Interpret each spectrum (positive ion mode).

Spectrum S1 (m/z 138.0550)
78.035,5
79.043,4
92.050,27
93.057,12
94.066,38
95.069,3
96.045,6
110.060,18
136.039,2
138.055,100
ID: The ion is C7H8NO2+. Class: Pyridines and derivatives. (p = 1.00). Observed at 15 s.
Fragment ions: 78.035: C5H4N+; 92.050: C6H6N+; 93.057: C6H7N+•; 94.066: C6H8N+; 96.045: C5H6NO+; 110.060: C6H8NO+; 138.055: C7H8NO2+ (precursor)

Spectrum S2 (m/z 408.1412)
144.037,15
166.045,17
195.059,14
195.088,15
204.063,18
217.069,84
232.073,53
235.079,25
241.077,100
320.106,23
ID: Unassigned. Observed at 128 s.

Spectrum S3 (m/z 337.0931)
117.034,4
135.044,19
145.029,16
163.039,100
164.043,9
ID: Likely formula C16H16O8 ([M+H]+, ion C16H17O8+). (p = 0.81). Observed at 204 s.
Fragment ions: 117.034: C8H5O+; 135.044: C8H7O2+; 145.029: C9H5O2+; 163.039: C9H7O3+
Possible structures for C16H16O8 [M+H]+ (probability): Dactylifric acid, O=C(C=Cc1ccc(O)c(O)c1)OC1C=C(C(=O)O)CC(O)C1O (0.14); 3-Caffeoylquinic acid lactone, O=C(C=Cc1ccc(O)c(O)c1)OC1CC2(O)CC(OC2=O)C1O (0.09); 4-o-caffeoylshikimic acid, O=C(C=Cc1ccc(O)c(O)c1)OC1C(O)C=C(C(=O)O)CC1O (0.07); O=C(C=Cc1ccc(O)c(O)c1)OC12CC(O)C(O)C(C1)OC2=O (0.05); not listed (0.65)

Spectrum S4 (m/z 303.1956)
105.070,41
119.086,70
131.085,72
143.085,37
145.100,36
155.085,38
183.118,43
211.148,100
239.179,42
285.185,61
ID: The ion is C19H27O3+. (p = 1.00). Observed at 225 s.
Fragment ions: 105.070: C8H9+; 119.086: C9H11+; 131.085: C10H11+; 143.085: C11H11+; 155.085: C12H11+; 183.118: C14H15+; 211.148: C16H19+; 239.179: C18H23+; 285.185: C19H25O2+

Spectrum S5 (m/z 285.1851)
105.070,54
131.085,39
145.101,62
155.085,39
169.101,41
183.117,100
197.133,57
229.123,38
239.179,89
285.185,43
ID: The ion is C19H25O2+. (p = 0.99) May be an in-source fragment of S4. Observed at 226 s.
Fragment ions: 105.070: C8H9+; 131.085: C10H11+; 145.101: C11H13+; 155.085: C12H11+; 169.101: C13H13+; 183.117: C14H15+; 197.133: C15H17+; 229.123: C15H17O2+; 239.179: C18H23+; 285.185: C19H25O2+ (precursor)

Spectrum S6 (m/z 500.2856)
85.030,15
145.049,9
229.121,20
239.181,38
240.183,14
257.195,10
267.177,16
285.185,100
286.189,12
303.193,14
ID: Formula only (level 4): C24H36F3N5O3, [M+H]+. Observed at 226 s.
Fragment ions: 229.121: C13H15N3O+•; 257.195: C10H24F3N4+; 267.177: C13H25F2O3+; 285.185: C19H25O2+

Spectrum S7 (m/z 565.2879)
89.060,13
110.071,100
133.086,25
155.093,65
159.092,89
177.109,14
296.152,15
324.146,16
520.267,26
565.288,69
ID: Likely formula C28H36N8O5 ([M+H]+, ion C28H37N8O5+). (p = 0.97). Observed at 229 s.
Fragment ions: 110.071: C5H8N3+; 155.093: C6H11N4O+; 159.092: C10H11N2+; 324.146: C17H18N5O2+; 520.267: C27H34N7O4+; 565.288: C28H37N8O5+ (precursor)
Possible structures for C28H36N8O5 [M+H]+ (probability): CC(C)CC(NC(=O)C1CCC(=O)N1)C(=O)NC(Cc1c[nH]c2ccccc12)C(=O)NC(Cc1cnc[nH]1)C(N)=O (in silico) (0.12); CCC(C)C(NC(=O)C1CCC(=O)N1)C(=O)NC(Cc1c[nH]c2ccccc12)C(=O)NC(Cc1cnc[nH]1)C(N)=O (in silico) (0.06); not listed (0.82)

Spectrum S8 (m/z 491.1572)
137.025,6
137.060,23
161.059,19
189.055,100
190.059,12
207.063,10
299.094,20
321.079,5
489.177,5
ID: Not annotated. Observed at 243 s.

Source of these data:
Source given for the study: food metagenome
MS platform: maXis
Study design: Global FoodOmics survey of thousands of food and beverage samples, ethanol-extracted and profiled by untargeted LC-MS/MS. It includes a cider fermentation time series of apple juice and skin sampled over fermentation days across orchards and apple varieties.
Material: food
Method: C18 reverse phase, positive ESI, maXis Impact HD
Extract: ethanol-water
Data set: GFOP - Food - Plate1-26;28
Keywords: Food, Global FoodOmics, GFOP, Beverage
Accession: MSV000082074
